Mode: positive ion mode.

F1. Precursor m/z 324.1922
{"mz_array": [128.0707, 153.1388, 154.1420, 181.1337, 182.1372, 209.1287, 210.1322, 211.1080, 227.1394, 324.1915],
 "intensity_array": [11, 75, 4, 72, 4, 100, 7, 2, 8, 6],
 "assignment": ["C6H10NO2+ (loss of C10H16N2O2)", "C9H17N2+ (loss of C7H9NO4)", "", "C10H17N2O+ (loss of C6H9NO3)", "", "C11H17N2O2+ (loss of C5H9NO2)", "", "", "C11H19N2O3+ (loss of C5H7NO)", "C16H26N3O4+ (precursor)"]}
Annotation: Likely formula C16H25N3O4 ([M+H]+, ion C16H26N3O4+). Likely class: Carboxylic acids and derivatives. (p = 0.98). Observed at 2.0 min.

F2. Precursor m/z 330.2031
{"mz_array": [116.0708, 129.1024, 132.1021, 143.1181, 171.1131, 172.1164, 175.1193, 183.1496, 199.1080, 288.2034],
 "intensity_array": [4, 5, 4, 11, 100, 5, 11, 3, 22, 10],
 "assignment": ["", "", "C6H14NO2+ (loss of C9H14N2O3)", "C7H15N2O+ (loss of C8H13NO4)", "C8H15N2O2+ (loss of C7H13NO3)", "", "", "", "C9H15N2O3+ (loss of C6H13NO2)", ""]}
Annotation: Likely formula C15H27N3O5 ([M+H]+, ion C15H28N3O5+). (p = 0.97). Observed at 1.9 min.

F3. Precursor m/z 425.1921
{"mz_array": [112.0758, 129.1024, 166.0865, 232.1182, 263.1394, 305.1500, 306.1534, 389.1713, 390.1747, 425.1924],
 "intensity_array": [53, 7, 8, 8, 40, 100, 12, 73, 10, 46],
 "assignment": ["C6H10NO+", "", "C9H12NO2+", "C10H18NO5+ (loss of C10H11NO3)", "C14H19N2O3+ (loss of C6H10O5)", "C16H21N2O4+ (loss of C4H8O4)", "", "C20H25N2O6+ (loss of 2 H2O)", "", "C20H29N2O8+ (precursor)"]}
Annotation: Likely formula C20H28N2O8 ([M+H]+, ion C20H29N2O8+). (p = 0.99). Observed at 1.9 min.

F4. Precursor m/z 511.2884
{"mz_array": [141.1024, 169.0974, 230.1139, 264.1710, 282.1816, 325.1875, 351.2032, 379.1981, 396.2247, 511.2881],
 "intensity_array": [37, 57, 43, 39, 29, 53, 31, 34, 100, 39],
 "assignment": ["C7H13N2O+", "C8H13N2O2+", "C9H16N3O4+", "C14H22N3O2+", "C14H24N3O3+", "C15H25N4O4+ (loss of C8H14N2O3)", "C17H27N4O4+ (loss of C6H12N2O3)", "C18H27N4O5+ (loss of C5H12N2O2)", "C18H30N5O5+ (loss of C5H9NO2)", "C23H39N6O7+ (precursor)"]}
Annotation: Likely formula C23H38N6O7 ([M+H]+, ion C23H39N6O7+). (p = 0.98). Observed at 1.8 min.

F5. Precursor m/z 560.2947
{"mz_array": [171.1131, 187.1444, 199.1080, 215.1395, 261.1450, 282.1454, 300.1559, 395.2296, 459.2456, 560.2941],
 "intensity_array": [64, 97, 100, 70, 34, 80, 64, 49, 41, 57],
 "assignment": ["C8H15N2O2+", "C9H19N2O2+", "C9H15N2O3+", "C10H19N2O3+", "C11H21N2O5+", "C13H20N3O4+", "C13H22N3O5+", "C19H31N4O5+ (loss of C5H11NO5)", "C20H35N4O8+ (loss of C4H7NO2)", "C24H42N5O10+ (precursor)"]}
Annotation: Likely formula C24H41N5O10 ([M+H]+, ion C24H42N5O10+). (p = 0.98). Observed at 1.8 min.

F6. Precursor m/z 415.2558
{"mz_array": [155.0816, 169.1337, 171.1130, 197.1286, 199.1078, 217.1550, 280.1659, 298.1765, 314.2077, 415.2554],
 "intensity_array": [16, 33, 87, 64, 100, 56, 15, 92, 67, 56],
 "assignment": ["C7H11N2O2+", "C9H17N2O+", "C8H15N2O2+", "C10H17N2O2+", "C9H15N2O3+", "C10H21N2O3+ (loss of C9H14N2O3)", "C14H22N3O3+ (loss of C5H13NO3)", "C14H24N3O4+ (loss of C5H11NO2)", "C15H28N3O4+ (loss of C4H7NO2)", "C19H35N4O6+ (precursor)"]}
Annotation: Likely formula C19H34N4O6 ([M+H]+, ion C19H35N4O6+). (p = 1.00). Observed at 1.8 min.
Chance of each structure for C19H34N4O6 [M+H]+: 0.18 CC(C)C(NC(=O)C(NC(=O)C1CCCN1C(=O)C(N)C(C)O)C(C)C)C(=O)O (in silico) | 0.82 something else

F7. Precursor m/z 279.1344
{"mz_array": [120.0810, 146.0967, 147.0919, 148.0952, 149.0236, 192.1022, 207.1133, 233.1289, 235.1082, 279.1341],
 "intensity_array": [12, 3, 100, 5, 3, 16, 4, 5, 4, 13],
 "assignment": ["", "", "C9H11N2+ (loss of C5H8O4)", "", "", "C11H14NO2+ (loss of C3H5NO2)", "", "C13H17N2O2+ (loss of CH2O2)", "", "C14H19N2O4+ (precursor)"]}
Annotation: Likely formula C14H18N2O4 ([M+H]+, ion C14H19N2O4+). (p = 0.94). Observed at 1.8 min.

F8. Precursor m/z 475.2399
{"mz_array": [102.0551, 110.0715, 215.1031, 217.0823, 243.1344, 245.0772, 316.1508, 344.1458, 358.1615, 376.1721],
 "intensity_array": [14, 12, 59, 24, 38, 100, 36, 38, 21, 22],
 "assignment": ["C4H8NO2+", "C5H8N3+", "C9H15N2O4+", "C8H13N2O5+", "C11H19N2O4+", "C9H13N2O6+", "C13H22N3O6+ (loss of C7H13NO3)", "C14H22N3O7+ (loss of C6H13NO2)", "C15H24N3O7+ (loss of C5H11NO2)", "C15H26N3O8+ (loss of C5H9NO)"]}
Annotation: Likely formula C20H34N4O9 ([M+H]+, ion C20H35N4O9+). (p = 0.99). Observed at 1.9 min.

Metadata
Source: Variovorax sp. PDC80
MS platform: Q Exactive
Extract: methanol-water (1:1)
Strain: Variovorax sp. PDC80
Material: culture supernatant
Method: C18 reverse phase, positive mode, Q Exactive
Medium: R2A
Study: Populus trees 153 microbial isolates
MassIVE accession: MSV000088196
